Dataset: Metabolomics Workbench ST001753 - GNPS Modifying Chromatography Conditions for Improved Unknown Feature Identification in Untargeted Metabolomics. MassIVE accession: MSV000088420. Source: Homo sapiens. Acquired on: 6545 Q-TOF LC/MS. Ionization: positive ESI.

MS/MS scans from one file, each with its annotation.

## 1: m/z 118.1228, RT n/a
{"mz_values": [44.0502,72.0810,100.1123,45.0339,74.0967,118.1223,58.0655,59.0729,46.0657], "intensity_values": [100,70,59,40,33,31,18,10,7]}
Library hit: N,N-Diethylethanolamine; C6H15NO; [M+H]+; CCN(CC)CCO. (Organic nitrogen compounds / Organonitrogen compounds)

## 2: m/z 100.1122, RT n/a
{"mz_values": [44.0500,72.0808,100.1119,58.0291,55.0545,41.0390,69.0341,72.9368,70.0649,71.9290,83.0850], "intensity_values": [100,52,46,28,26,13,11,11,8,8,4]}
C6H14N+; most likely C6H13N as [M+H]+. No structure assigned.
Possible structures for C6H13N [M+H]+ (probability): CC1CCCCN1 13%; Cyclohexylamine, NC1CCCCC1 6%; 2,5-dimethylpyrrolidine, CC1CCC(C)N1 3%; none of these 78%

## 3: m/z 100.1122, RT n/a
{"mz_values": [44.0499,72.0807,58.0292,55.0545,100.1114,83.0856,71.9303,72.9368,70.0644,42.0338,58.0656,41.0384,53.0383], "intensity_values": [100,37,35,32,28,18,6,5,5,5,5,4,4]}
Fragments: 72.0807 C4H10N+, 44.0499 C2H6N+. C6H14N+; most likely C6H13N as [M+H]+. No structure assigned.
Possible structures for C6H13N [M+H]+ (probability): CC1CCCCN1 13%; Cyclohexylamine, NC1CCCCC1 6%; 2,5-dimethylpyrrolidine, CC1CCC(C)N1 3%; none of these 78%

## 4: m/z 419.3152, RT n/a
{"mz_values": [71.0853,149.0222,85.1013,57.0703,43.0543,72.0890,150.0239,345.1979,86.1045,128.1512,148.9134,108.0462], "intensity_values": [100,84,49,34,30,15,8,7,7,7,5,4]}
Main product ions: 149.0222 C8H5O3+, 85.1013 C6H13+, 71.0853 C5H11+, 57.0703 C4H9+, 43.0543 C3H7+. Putatively Bis(3,5,5-trimethylhexyl) phthalate (C26H42O4, [M+H]+): CC(CCOC(=O)c1ccccc1C(=O)OCCC(C)CC(C)(C)C)CC(C)(C)C Stereochemistry is not determined.

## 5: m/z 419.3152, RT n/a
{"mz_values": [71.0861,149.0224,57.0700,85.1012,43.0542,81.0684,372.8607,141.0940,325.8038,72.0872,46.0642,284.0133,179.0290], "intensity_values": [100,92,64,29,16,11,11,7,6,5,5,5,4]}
Putatively Bis(3,5,5-trimethylhexyl) phthalate (C26H42O4, [M+H]+): CC(CCOC(=O)c1ccccc1C(=O)OCCC(C)CC(C)(C)C)CC(C)(C)C Could also be Diisononyl phthalate (CC(C)CCCCCCOC(=O)c1ccccc1C(=O)OCCCCCCC(C)C).

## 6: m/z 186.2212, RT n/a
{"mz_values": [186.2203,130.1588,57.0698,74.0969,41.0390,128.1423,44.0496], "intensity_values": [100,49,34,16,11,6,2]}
Composition C12H28N+; not identified further.

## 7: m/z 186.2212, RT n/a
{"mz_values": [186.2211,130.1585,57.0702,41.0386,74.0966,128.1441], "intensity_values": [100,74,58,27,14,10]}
Composition C12H28N+; not identified further. Class: Organonitrogen compounds.

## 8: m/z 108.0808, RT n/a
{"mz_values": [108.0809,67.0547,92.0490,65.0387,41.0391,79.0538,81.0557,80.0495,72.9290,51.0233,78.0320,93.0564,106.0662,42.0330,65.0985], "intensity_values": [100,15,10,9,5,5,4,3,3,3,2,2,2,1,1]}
Tentative: 2,6-Dimethylpyridine (C7H9N, [M+H]+), Cc1cccc(C)n1, or a close isomer.

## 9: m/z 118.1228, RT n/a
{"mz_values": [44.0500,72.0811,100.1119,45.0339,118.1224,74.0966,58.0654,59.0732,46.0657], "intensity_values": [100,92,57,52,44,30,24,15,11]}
[M+H]+, C6H15NO, N(CC)(CC)CCO, N,N-Diethylethanolamine [level 2]

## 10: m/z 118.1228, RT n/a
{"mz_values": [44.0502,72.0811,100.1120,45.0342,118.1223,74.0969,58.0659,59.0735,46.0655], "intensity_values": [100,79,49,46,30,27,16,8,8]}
N,N-Diethylethanolamine, C6H15NO, [M+H]+, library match (level 2). SMILES CCN(CC)CCO

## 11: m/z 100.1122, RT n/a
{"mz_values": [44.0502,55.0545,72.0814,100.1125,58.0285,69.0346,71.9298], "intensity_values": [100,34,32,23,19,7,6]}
Main product ions: 72.0814 C4H10N+, 55.0545 C4H7+, 44.0502 C2H6N+. C6H14N+; most likely C6H13N as [M+H]+. No structure assigned.
Possible structures for C6H13N [M+H]+ (probability): CC1CCCCN1 13%; Cyclohexylamine, NC1CCCCC1 6%; 2,5-dimethylpyrrolidine, CC1CCC(C)N1 3%; none of these 78%

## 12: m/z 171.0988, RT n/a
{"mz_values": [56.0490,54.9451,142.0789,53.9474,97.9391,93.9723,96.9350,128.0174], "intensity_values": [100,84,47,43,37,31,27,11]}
Not annotated.

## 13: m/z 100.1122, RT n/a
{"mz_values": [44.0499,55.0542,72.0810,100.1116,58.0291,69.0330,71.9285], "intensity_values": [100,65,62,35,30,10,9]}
C6H14N+; most likely C6H13N as [M+H]+. No structure assigned.
Possible structures for C6H13N [M+H]+ (probability): CC1CCCCN1 13%; Cyclohexylamine, NC1CCCCC1 6%; 2,5-dimethylpyrrolidine, CC1CCC(C)N1 3%; none of these 78%

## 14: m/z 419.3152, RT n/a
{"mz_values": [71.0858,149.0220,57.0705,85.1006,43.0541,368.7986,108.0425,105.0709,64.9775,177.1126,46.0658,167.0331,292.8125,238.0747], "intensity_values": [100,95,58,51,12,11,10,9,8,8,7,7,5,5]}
C26H42O4, seen as [M+H]+. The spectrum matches Bis(3,5,5-trimethylhexyl) phthalate, CC(CCOC(=O)c1ccccc1C(=O)OCCC(C)CC(C)(C)C)CC(C)(C)C (MSI level 2). Stereochemistry is not determined.

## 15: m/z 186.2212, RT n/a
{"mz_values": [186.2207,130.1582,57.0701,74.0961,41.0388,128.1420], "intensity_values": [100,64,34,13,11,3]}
[M+H]+, C12H27N, CCCCN(CCCC)CCCC, Tributylamine [level 2]

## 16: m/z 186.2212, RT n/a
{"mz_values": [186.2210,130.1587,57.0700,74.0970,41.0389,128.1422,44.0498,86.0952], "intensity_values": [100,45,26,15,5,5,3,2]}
Neutral losses: C4H8 (butene) to 130.1587. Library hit: Tributylamine; C12H27N; [M+H]+; CCCCN(CCCC)CCCC.

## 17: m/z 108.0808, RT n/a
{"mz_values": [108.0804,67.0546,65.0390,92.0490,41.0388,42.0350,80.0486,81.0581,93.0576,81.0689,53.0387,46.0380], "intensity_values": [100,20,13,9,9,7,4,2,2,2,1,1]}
C7H9N, seen as [M+H]+. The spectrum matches 2,6-Dimethylpyridine, Cc1cccc(C)n1 (MSI level 2). Belongs to Organoheterocyclic compounds / Pyridines and derivatives.

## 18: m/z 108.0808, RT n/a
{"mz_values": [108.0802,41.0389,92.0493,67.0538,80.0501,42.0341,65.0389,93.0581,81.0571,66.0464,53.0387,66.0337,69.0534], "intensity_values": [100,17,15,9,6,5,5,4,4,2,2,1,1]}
Peaks explained: 92.0493 C6H6N+, 80.0501 C5H6N+, 67.0538 C5H7+, 65.0389 C5H5+, 42.0341 C2H4N+, 41.0389 C3H5+. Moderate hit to 2,6-Dimethylpyridine, Cc1cccc(C)n1; C7H9N as [M+H]+. The formula is firmer than the structure. (Organoheterocyclic compounds > Pyridines and derivatives)
